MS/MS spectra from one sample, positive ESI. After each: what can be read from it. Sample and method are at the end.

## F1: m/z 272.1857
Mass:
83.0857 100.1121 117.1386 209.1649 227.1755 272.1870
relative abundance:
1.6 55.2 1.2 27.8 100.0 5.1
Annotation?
No annotation. tR 2.7 min.

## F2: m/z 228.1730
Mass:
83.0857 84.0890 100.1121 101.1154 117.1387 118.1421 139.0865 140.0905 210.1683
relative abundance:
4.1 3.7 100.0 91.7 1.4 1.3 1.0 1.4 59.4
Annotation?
Not annotated. tR 2.7 min.

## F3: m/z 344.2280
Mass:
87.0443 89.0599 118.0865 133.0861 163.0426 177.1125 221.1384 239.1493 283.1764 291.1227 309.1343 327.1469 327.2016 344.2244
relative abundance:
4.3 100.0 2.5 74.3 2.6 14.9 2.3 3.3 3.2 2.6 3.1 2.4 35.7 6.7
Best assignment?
Main product ions: 327.2016 C14H31O8+, 133.0861 C6H13O3+, 89.0599 C4H9O2+. heptaethylene glycol, OCCOCCOCCOCCOCCOCCOCCO; C14H30O8, [M+NH4]+. No standard was run. Likely class: Organooxygen compounds. tR 2.7 min.
Candidates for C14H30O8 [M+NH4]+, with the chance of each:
  heptaethylene glycol, OCCOCCOCCOCCOCCOCCOCCO: 0.95
  none of these: 0.05

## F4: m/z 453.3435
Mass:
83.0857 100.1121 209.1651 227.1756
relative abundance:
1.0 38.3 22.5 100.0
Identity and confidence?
Fragment formulas: 227.1756 C12H23N2O2+, 209.1651 C12H21N2O+, 100.1121 C6H14N+. Ion formula C24H45N4O4+; adduct and structure open. tR 2.7 min.

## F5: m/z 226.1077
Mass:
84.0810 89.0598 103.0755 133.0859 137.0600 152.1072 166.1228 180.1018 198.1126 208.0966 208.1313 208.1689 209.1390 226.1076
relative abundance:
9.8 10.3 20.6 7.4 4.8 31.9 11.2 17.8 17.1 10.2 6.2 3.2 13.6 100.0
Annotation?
Peaks explained: 152.1072 C9H14NO+, 103.0755 C5H11O2+. Ion C11H16NO4+, likely [M+H]+ of C11H15NO4; structure open. tR 2.7 min.

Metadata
Source given for the study: Ocean Environmental Samples
MS platform: Q Exactive
Method: Q Exactive
Data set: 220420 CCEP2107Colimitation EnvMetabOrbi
